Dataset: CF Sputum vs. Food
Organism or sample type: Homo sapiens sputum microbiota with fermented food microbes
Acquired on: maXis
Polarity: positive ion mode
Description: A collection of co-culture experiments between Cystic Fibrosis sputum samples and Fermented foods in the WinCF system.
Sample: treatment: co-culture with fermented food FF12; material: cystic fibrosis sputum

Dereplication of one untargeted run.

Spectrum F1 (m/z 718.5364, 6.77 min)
126.0516 ... 0.11
167.1808 ... 0.10
184.0741 ... 1.00
239.1785 ... 0.10 = C11H28O3P+
307.1593 ... 0.11
311.2700 ... 0.12
515.1285 ... 0.11
577.5194 ... 0.67 = C37H69O4+ (C2H8NO4P lost)
578.5232 ... 0.42
579.5203 ... 0.12
ID: Composition C39H77NO8P+; not identified further. Class: Glycerophospholipids. (p = 0.99)

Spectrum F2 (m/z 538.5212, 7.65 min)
128.9561 ... 0.13
214.8963 ... 0.12
252.2642 ... 0.10
264.2683 ... 1.00
265.2722 ... 0.15
282.2796 ... 0.17 = C18H36NO+
301.1416 ... 0.18
325.1982 ... 0.10
478.3214 ... 0.10
489.2692 ... 0.10
ID: Fragments are those of a ceramide. Mass fits Cer 18:1;O2/16:0, C34H67NO3, as [M+H]+.

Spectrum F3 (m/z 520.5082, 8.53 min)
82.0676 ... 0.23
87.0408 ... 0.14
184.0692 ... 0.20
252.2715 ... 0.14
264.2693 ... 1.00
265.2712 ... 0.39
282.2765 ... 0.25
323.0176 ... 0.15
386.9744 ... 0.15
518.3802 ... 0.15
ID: Fragments are those of a ceramide. Mass fits Cer 18:1;O2/16:0, C34H67NO3, as [M+H-H2O]+.

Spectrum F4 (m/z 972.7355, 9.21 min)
184.0733 ... 0.11
252.2708 ... 0.09
264.2700 ... 0.26
612.6094 ... 0.16 = C42H78NO+
630.6203 ... 1.00 = C42H80NO2+
631.6215 ... 0.48
632.6265 ... 0.09
782.5721 ... 0.14
954.7280 ... 0.15 = C54H100NO12+ (H2O lost)
955.7355 ... 0.12 = C54H101NO12+•
ID: C54H102NO13+; most likely C54H101NO13 as [M+H]+. No structure assigned. Class: Sphingolipids. (p = 0.94)

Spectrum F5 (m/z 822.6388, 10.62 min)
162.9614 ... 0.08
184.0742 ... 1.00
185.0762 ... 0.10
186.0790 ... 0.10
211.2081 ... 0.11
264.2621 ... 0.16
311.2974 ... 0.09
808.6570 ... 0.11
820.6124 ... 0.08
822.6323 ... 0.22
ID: [M+H]+ of PC O-40:5, C48H88NO7P (rule-based lipid annotation).

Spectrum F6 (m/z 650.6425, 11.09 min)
252.2693 ... 0.13 = C17H34N+
253.2757 ... 0.06
264.2685 ... 1.00
265.2713 ... 0.18
266.2822 ... 0.06
282.2800 ... 0.16 = C18H36NO+
283.2772 ... 0.07
612.6314 ... 0.07 = C39H82NO3+ (C3H2 lost)
614.6234 ... 0.06 = C42H80NO+ (2 H2O lost)
632.6335 ... 0.07 = C42H82NO2+ (H2O lost)
ID: ceramide; Cer 18:1;O2/24:0; C42H83NO3; [M+H]+.

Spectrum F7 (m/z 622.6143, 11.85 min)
122.1057 ... 0.07
167.1497 ... 0.07
213.0002 ... 0.07
252.2718 ... 0.10
264.2691 ... 1.00
265.2740 ... 0.27
282.2794 ... 0.10 = C18H36NO+
283.2805 ... 0.10
339.2841 ... 0.08
604.6044 ... 0.09 = C40H78NO2+ (H2O lost)
ID: Lipid: Cer 18:1;O2/22:0 (C40H79NO3, [M+H]+).

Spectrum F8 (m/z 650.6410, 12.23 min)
231.1429 ... 0.08
252.2648 ... 0.11
264.2681 ... 1.00
265.2724 ... 0.27
282.2785 ... 0.25 = C18H36NO+
284.2873 ... 0.08
338.3507 ... 0.09
630.6219 ... 0.10
632.6266 ... 0.16
648.6204 ... 0.11
ID: Head-group and chain ions give ceramide: Cer 18:1;O2/24:0, C42H83NO3, [M+H]+. Double-bond positions are not determined.

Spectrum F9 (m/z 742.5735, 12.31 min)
120.9818 ... 0.07
133.0951 ... 0.06
135.1116 ... 0.08
184.0742 ... 1.00
185.0730 ... 0.08
578.5181 ... 0.07 = C36H68NO4+ (C6H13O3P lost)
603.5515 ... 0.09
605.5513 ... 0.37 = C39H73O4+ (C3H8NO3P lost)
739.6597 ... 0.07
742.5757 ... 0.18 = precursor
ID: [M+H]+ of PC O-34:3, C42H80NO7P (rule-based lipid annotation).

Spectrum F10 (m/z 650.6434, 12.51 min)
176.1230 ... 0.15
262.2551 ... 0.25
263.2610 ... 0.14
264.2710 ... 1.00
265.2696 ... 0.25
268.0854 ... 0.15
282.2802 ... 0.37 = C18H36NO+
601.5389 ... 0.18
634.6491 ... 0.17
648.6339 ... 0.19
ID: [M+H]+ of Cer 18:1;O2/24:0, C42H83NO3 (rule-based lipid annotation).

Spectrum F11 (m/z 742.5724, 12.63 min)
95.0869 ... 0.11
184.0740 ... 1.00
537.5160 ... 0.11
577.5184 ... 0.09 = C37H69O4+ (C5H12NO3P lost)
603.5283 ... 0.11
604.5353 ... 0.13
605.5488 ... 0.36 = C39H73O4+ (C3H8NO3P lost)
606.5508 ... 0.13
683.4670 ... 0.15
740.5331 ... 0.10
ID: Level 3: PC O-34:3 | C42H80NO7P | [M+H]+.

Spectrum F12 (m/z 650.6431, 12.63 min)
211.2049 ... 0.09 = C14H27O+
252.2646 ... 0.12
264.2691 ... 1.00
265.2736 ... 0.20
282.2774 ... 0.34
379.2592 ... 0.10
647.6340 ... 0.13
648.6218 ... 0.09
648.7327 ... 0.09
650.6520 ... 0.10 = precursor
ID: Level 3: Cer 18:1;O2/24:0 | C42H83NO3 | [M+H]+.

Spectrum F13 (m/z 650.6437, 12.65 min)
166.1178 ... 0.22
262.2506 ... 0.46
264.2685 ... 1.00
265.2660 ... 0.33
282.2805 ... 0.23 = C18H36NO+
352.2744 ... 0.15
647.4464 ... 0.19
648.6108 ... 0.21
648.7417 ... 0.18
650.6387 ... 0.19 = precursor
ID: [M+H]+ of Cer 18:1;O2/24:0, C42H83NO3 (rule-based lipid annotation).
